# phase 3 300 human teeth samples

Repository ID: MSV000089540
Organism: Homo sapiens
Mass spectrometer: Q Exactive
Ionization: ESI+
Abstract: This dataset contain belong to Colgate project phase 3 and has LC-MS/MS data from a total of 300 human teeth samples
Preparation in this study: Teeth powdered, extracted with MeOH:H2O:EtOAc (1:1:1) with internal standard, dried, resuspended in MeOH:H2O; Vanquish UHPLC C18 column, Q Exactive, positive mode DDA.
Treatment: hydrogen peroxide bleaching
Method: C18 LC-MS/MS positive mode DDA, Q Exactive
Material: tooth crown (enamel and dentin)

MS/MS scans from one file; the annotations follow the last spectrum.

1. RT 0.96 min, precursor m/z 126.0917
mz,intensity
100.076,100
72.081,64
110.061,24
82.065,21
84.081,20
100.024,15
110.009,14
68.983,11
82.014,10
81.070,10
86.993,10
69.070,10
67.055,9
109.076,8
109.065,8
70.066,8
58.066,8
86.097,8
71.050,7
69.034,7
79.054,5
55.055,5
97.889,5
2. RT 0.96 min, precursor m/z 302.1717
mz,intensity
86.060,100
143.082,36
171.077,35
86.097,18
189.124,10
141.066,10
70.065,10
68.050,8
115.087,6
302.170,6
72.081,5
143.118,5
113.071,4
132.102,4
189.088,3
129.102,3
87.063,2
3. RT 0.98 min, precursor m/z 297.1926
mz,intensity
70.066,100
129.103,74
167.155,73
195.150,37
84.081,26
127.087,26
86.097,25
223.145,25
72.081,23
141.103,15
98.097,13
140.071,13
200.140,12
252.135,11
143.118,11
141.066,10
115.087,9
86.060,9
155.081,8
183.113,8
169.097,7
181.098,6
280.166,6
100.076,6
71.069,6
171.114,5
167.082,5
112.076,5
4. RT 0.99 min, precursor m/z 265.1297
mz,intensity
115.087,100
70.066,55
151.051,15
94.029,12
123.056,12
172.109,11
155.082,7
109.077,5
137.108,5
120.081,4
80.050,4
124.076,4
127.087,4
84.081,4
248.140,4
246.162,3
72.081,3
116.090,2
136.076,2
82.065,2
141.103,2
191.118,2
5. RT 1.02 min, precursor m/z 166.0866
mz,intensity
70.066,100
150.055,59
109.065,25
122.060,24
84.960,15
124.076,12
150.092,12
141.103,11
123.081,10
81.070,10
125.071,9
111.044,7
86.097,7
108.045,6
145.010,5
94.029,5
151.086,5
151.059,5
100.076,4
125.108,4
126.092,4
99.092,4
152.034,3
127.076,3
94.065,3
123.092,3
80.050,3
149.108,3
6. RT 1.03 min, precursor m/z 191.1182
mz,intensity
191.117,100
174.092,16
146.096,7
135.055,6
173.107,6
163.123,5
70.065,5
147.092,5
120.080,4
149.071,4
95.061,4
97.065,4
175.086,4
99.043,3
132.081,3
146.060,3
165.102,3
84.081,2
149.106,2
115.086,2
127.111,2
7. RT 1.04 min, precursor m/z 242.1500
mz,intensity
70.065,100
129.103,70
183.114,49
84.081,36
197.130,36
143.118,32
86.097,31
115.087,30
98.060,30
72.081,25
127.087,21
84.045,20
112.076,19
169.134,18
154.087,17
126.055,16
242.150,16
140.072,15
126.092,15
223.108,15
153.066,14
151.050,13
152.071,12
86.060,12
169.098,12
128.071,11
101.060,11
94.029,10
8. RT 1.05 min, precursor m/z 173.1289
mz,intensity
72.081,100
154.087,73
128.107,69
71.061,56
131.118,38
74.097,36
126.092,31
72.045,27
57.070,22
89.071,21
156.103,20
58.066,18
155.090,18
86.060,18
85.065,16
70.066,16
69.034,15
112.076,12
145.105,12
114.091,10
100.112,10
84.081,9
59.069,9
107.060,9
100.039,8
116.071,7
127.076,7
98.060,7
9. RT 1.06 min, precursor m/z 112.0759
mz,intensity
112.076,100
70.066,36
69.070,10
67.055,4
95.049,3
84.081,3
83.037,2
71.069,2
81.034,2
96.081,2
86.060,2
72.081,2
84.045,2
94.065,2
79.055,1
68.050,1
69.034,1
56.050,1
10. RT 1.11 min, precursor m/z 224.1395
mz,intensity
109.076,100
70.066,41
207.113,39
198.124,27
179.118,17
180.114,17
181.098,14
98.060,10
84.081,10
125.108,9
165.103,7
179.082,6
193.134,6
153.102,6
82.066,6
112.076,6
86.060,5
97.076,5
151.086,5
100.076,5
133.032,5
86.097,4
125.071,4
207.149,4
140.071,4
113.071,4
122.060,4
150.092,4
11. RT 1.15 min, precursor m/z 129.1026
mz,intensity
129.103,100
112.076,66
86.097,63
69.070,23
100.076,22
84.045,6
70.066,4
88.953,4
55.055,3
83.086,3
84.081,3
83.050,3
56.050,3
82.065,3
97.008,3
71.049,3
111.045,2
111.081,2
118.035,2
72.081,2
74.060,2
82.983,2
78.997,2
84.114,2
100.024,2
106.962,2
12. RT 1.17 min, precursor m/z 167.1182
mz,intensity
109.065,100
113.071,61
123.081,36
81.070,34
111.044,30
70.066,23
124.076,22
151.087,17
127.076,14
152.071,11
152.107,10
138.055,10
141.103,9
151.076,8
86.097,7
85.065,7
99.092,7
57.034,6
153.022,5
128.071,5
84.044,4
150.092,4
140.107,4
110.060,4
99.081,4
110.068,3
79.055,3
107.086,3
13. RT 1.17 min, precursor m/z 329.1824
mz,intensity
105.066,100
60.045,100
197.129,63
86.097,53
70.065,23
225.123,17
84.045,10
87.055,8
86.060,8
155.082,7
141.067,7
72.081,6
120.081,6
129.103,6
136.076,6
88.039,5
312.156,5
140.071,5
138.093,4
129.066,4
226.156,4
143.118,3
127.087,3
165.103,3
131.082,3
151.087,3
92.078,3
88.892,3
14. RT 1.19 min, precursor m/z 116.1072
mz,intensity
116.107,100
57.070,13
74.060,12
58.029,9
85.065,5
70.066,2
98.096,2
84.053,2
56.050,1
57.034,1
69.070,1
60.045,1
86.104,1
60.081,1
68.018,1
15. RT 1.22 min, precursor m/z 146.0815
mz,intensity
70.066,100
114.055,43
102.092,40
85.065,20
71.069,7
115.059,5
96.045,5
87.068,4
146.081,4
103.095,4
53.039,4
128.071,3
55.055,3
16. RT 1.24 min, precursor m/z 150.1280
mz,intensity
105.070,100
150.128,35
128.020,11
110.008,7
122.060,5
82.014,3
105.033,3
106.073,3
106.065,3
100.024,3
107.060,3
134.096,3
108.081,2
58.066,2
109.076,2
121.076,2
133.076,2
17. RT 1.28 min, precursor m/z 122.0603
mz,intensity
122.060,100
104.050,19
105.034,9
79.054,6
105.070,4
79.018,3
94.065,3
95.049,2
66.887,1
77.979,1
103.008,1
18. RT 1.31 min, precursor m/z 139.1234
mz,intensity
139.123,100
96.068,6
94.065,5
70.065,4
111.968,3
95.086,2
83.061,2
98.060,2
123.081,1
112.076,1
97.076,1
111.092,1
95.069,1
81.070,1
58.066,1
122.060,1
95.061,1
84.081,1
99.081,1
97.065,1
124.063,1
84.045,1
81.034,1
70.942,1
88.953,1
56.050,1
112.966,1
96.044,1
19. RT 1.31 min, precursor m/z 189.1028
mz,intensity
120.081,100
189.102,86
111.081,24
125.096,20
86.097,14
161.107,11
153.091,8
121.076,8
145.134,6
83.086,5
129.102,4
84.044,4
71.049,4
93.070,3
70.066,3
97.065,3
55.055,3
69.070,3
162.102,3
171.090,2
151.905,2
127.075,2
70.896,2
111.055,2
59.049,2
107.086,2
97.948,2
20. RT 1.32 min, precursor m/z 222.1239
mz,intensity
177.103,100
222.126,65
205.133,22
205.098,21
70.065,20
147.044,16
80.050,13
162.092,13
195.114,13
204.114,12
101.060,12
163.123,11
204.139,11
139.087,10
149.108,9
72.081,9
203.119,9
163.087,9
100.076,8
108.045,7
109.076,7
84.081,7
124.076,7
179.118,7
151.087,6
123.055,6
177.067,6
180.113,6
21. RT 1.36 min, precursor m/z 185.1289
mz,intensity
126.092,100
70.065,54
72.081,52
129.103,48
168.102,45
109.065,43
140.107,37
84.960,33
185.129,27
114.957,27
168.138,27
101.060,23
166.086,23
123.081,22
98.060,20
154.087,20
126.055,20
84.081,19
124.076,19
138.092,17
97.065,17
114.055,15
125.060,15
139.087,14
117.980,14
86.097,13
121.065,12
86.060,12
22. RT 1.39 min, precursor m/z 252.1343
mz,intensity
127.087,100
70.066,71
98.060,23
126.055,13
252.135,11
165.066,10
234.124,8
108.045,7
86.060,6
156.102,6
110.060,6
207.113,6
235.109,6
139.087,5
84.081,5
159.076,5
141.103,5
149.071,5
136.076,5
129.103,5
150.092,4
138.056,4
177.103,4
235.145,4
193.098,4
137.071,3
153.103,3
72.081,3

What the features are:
1 (126.0917): The ion is C7H12NO+. Estimated probability 0.99.
Fragment ions: 55.055 C4H7+; 58.066 C3H8N+; 67.055 C5H7+; 69.034 C4H5O+; 69.070 C5H9+; 70.066 C4H8N+; 71.050 C4H7O+; 72.081 C4H10N+; 79.054 C6H7+; 81.070 C6H9+; 82.065 C5H8N+; 84.081 C5H10N+; 100.076 C5H10NO+; 109.065 C7H9O+; 110.061 C6H8NO+
2 (302.1717): Ion C13H24N3O5+, likely [M+H]+ of C13H23N3O5; structure open. Likely class: Carboxylic acids and derivatives.
Chance of each structure for C13H23N3O5 [M+H]+: CC(C)CC(NC(=O)CNC(=O)C1CC(O)CN1)C(=O)O (in silico), p=0.10; CCC(C)C(NC(=O)CNC(=O)C1CC(O)CN1)C(=O)O (in silico), p=0.06; not listed, p=0.84
Fragment ions: 68.050 C4H6N+; 70.065 C4H8N+; 72.081 C4H10N+; 86.060 C4H8NO+; 86.097 C5H12N+; 113.071 C5H9N2O+; 115.087 C5H11N2O+; 141.066 C6H9N2O2+; 143.082 C6H11N2O2+; 143.118 C7H15N2O+; 171.077 C7H11N2O3+; 189.124 C8H17N2O3+; 302.170 C13H24N3O5+ (precursor)
3 (297.1926): Ion C14H25N4O3+, likely [M+H]+ of C14H24N4O3; structure open.
Fragment ions: 70.066 C4H8N+; 72.081 C4H10N+; 84.081 C5H10N+; 86.060 C4H8NO+; 86.097 C5H12N+; 98.097 C6H12N+; 100.076 C5H10NO+; 112.076 C6H10NO+; 115.087 C5H11N2O+; 127.087 C6H11N2O+; 129.103 C6H13N2O+; 140.071 C7H10NO2+; 141.066 C6H9N2O2+; 141.103 C7H13N2O+; 143.118 C7H15N2O+; 155.081 C7H11N2O2+; 167.082 C8H11N2O2+; 167.155 C10H19N2+; 169.097 C8H13N2O2+; 171.114 C8H15N2O2+; 181.098 C9H13N2O2+; 183.113 C9H15N2O2+; 195.150 C11H19N2O+; 200.140 C9H18N3O2+; 223.145 C12H19N2O2+; 252.135 C12H18N3O3+; 280.166 C14H22N3O3+
4 (265.1297): Ion C12H17N4O3+, likely [M+H]+ of C12H16N4O3; structure open. Estimated probability 0.96.
Fragment ions: 70.066 C4H8N+; 80.050 C5H6N+; 94.029 C5H4NO+; 109.077 C6H9N2+; 115.087 C5H11N2O+; 120.081 C8H10N+; 123.056 C6H7N2O+; 137.108 C8H13N2+; 151.051 C7H7N2O2+; 155.082 C7H11N2O2+; 172.109 C7H14N3O2+
5 (166.0866): The ion is C9H12NO2+. Estimated probability 0.99.
Fragment ions: 70.066 C4H8N+; 81.070 C6H9+; 94.029 C5H4NO+; 100.076 C5H10NO+; 108.045 C6H6NO+; 109.065 C7H9O+; 111.044 C6H7O2+; 122.060 C7H8NO+; 123.081 C8H11O+; 124.076 C7H10NO+; 150.055 C8H8NO2+
6 (191.1182): The ion is C11H15N2O+.
Fragment ions: 70.065 C4H8N+; 84.081 C5H10N+; 95.061 C5H7N2+; 97.065 C6H9O+; 115.086 C5H11N2O+; 120.080 C8H10N+; 132.081 C9H10N+; 135.055 C7H7N2O+; 146.060 C9H8NO+; 146.096 C10H12N+; 147.092 C9H11N2+; 149.071 C8H9N2O+; 163.123 C10H15N2+; 165.102 C9H13N2O+; 173.107 C11H13N2+; 174.092 C11H12NO+; 191.117 C11H15N2O+ (precursor)
7 (242.1500): The ion is C11H20N3O3+.
Fragment ions: 70.065 C4H8N+; 72.081 C4H10N+; 84.045 C4H6NO+; 84.081 C5H10N+; 86.060 C4H8NO+; 86.097 C5H12N+; 94.029 C5H4NO+; 98.060 C5H8NO+; 101.060 C5H9O2+; 112.076 C6H10NO+; 115.087 C5H11N2O+; 126.055 C6H8NO2+; 126.092 C7H12NO+; 127.087 C6H11N2O+; 128.071 C6H10NO2+; 129.103 C6H13N2O+; 140.072 C7H10NO2+; 143.118 C7H15N2O+; 152.071 C8H10NO2+; 153.066 C7H9N2O2+; 154.087 C8H12NO2+; 169.098 C8H13N2O2+; 169.134 C9H17N2O+; 183.114 C9H15N2O2+; 197.130 C10H17N2O2+; 242.150 C11H20N3O3+ (precursor)
8 (173.1289): The ion is C8H17N2O2+. Estimated probability 1.00.
Fragment ions: 57.070 C4H9+; 58.066 C3H8N+; 69.034 C4H5O+; 70.066 C4H8N+; 71.061 C3H7N2+; 72.045 C3H6NO+; 72.081 C4H10N+; 74.097 C4H12N+; 84.081 C5H10N+; 85.065 C5H9O+; 86.060 C4H8NO+; 89.071 C3H9N2O+; 98.060 C5H8NO+; 100.039 C4H6NO2+; 100.112 C6H14N+; 107.060 C6H7N2+; 112.076 C6H10NO+; 114.091 C6H12NO+; 116.071 C5H10NO2+; 126.092 C7H12NO+; 127.076 C7H11O2+; 128.107 C7H14NO+; 131.118 C6H15N2O+; 156.103 C8H14NO2+
9 (112.0759): The ion is C6H10NO+.
Fragment ions: 67.055 C5H7+; 68.050 C4H6N+; 69.070 C5H9+; 70.066 C4H8N+; 81.034 C5H5O+; 84.045 C4H6NO+; 84.081 C5H10N+; 86.060 C4H8NO+; 94.065 C6H8N+; 95.049 C6H7O+; 112.076 C6H10NO+ (precursor)
10 (224.1395): The ion is C11H18N3O2+. Estimated probability 0.91.
Fragment ions: 70.066 C4H8N+; 82.066 C5H8N+; 84.081 C5H10N+; 86.060 C4H8NO+; 86.097 C5H12N+; 97.076 C5H9N2+; 98.060 C5H8NO+; 100.076 C5H10NO+; 109.076 C6H9N2+; 112.076 C6H10NO+; 125.071 C6H9N2O+; 125.108 C7H13N2+; 140.071 C7H10NO2+; 151.086 C8H11N2O+; 153.102 C8H13N2O+; 165.103 C9H13N2O+; 179.082 C9H11N2O2+; 179.118 C10H15N2O+; 180.114 C9H14N3O+; 181.098 C9H13N2O2+; 198.124 C9H16N3O2+; 207.113 C11H15N2O2+
11 (129.1026): The ion is C6H13N2O+. Estimated probability 1.00.
Fragment ions: 55.055 C4H7+; 56.050 C3H6N+; 69.070 C5H9+; 70.066 C4H8N+; 82.065 C5H8N+; 83.050 C5H7O+; 84.045 C4H6NO+; 84.081 C5H10N+; 86.097 C5H12N+; 100.076 C5H10NO+; 112.076 C6H10NO+; 129.103 C6H13N2O+ (precursor)
12 (167.1182): The ion is C9H15N2O+. Estimated probability 0.98.
Fragment ions: 57.034 C3H5O+; 70.066 C4H8N+; 81.070 C6H9+; 84.044 C4H6NO+; 85.065 C5H9O+; 86.097 C5H12N+; 99.092 C5H11N2+; 109.065 C7H9O+; 110.060 C6H8NO+; 113.071 C5H9N2O+; 123.081 C8H11O+; 124.076 C7H10NO+; 140.107 C8H14NO+; 141.103 C7H13N2O+; 150.092 C9H12NO+; 151.087 C8H11N2O+
13 (329.1824): Ion C14H25N4O5+, likely [M+H]+ of C14H24N4O5; structure open.
Chance of each structure for C14H24N4O5 [M+H]+: CC(C)CC(NC(=O)C1CCC(=O)N1)C(=O)NC(CO)C(N)=O (in silico), p=0.10; not listed, p=0.90
Fragment ions: 60.045 C2H6NO+; 70.065 C4H8N+; 72.081 C4H10N+; 84.045 C4H6NO+; 86.060 C4H8NO+; 86.097 C5H12N+; 87.055 C3H7N2O+; 88.039 C3H6NO2+; 105.066 C3H9N2O2+; 120.081 C8H10N+; 129.066 C5H9N2O2+; 129.103 C6H13N2O+; 136.076 C8H10NO+; 140.071 C7H10NO2+; 141.067 C6H9N2O2+; 155.082 C7H11N2O2+; 197.129 C10H17N2O2+; 225.123 C11H17N2O3+; 312.156 C14H22N3O5+
14 (116.1072): The ion is C6H14NO+.
Fragment ions: 56.050 C3H6N+; 57.034 C3H5O+; 57.070 C4H9+; 58.029 C2H4NO+; 60.045 C2H6NO+; 60.081 C3H10N+; 69.070 C5H9+; 70.066 C4H8N+; 74.060 C3H8NO+; 85.065 C5H9O+; 98.096 C6H12N+; 116.107 C6H14NO+ (precursor)
15 (146.0815): The ion is C6H12NO3+. Estimated probability 1.00.
Fragment ions: 53.039 C4H5+; 70.066 C4H8N+; 85.065 C5H9O+; 96.045 C5H6NO+; 102.092 C5H12NO+; 114.055 C5H8NO2+; 146.081 C6H12NO3+ (precursor)
16 (150.1280): The ion is C10H16N+.
Fragment ions: 105.070 C8H9+; 150.128 C10H16N+ (precursor)
17 (122.0603): The ion is C7H8NO+.
Fragment ions: 79.018 C5H3O+; 79.054 C6H7+; 94.065 C6H8N+; 95.049 C6H7O+; 104.050 C7H6N+; 105.034 C7H5O+; 122.060 C7H8NO+ (precursor)
18 (139.1234): The ion is C8H15N2+.
Fragment ions: 56.050 C3H6N+; 58.066 C3H8N+; 70.065 C4H8N+; 81.070 C6H9+; 83.061 C4H7N2+; 84.081 C5H10N+; 94.065 C6H8N+; 95.061 C5H7N2+; 95.086 C7H11+; 97.076 C5H9N2+; 111.092 C6H11N2+; 139.123 C8H15N2+ (precursor)
19 (189.1028): Best ion formula, uncertain: C11H13N2O+. Estimated probability 0.55.
Fragment ions: 111.081 C7H11O+; 120.081 C8H10N+; 121.076 C7H9N2+; 161.107 C10H13N2+; 189.102 C11H13N2O+ (precursor)
20 (222.1239): No confident match or formula.
21 (185.1289): The ion is C9H17N2O2+. Estimated probability 0.97.
Fragment ions: 70.065 C4H8N+; 72.081 C4H10N+; 84.081 C5H10N+; 86.060 C4H8NO+; 86.097 C5H12N+; 97.065 C6H9O+; 98.060 C5H8NO+; 101.060 C5H9O2+; 109.065 C7H9O+; 114.055 C5H8NO2+; 121.065 C8H9O+; 123.081 C8H11O+; 124.076 C7H10NO+; 125.060 C7H9O2+; 126.055 C6H8NO2+; 126.092 C7H12NO+; 129.103 C6H13N2O+; 138.092 C8H12NO+; 139.087 C7H11N2O+; 140.107 C8H14NO+; 154.087 C8H12NO2+; 168.102 C9H14NO2+; 185.129 C9H17N2O2+ (precursor)
22 (252.1343): Ion C12H18N3O3+, likely [M+H]+ of C12H17N3O3; structure open. Estimated probability 0.87.
Fragment ions: 70.066 C4H8N+; 84.081 C5H10N+; 86.060 C4H8NO+; 98.060 C5H8NO+; 108.045 C6H6NO+; 110.060 C6H8NO+; 126.055 C6H8NO2+; 127.087 C6H11N2O+; 129.103 C6H13N2O+; 136.076 C8H10NO+; 138.056 C7H8NO2+; 139.087 C7H11N2O+; 141.103 C7H13N2O+; 149.071 C8H9N2O+; 150.092 C9H12NO+; 156.102 C8H14NO2+; 159.076 C6H11N2O3+; 165.066 C8H9N2O2+; 177.103 C10H13N2O+; 207.113 C11H15N2O2+; 234.124 C12H16N3O2+; 235.109 C12H15N2O3+; 252.135 C12H18N3O3+ (precursor)
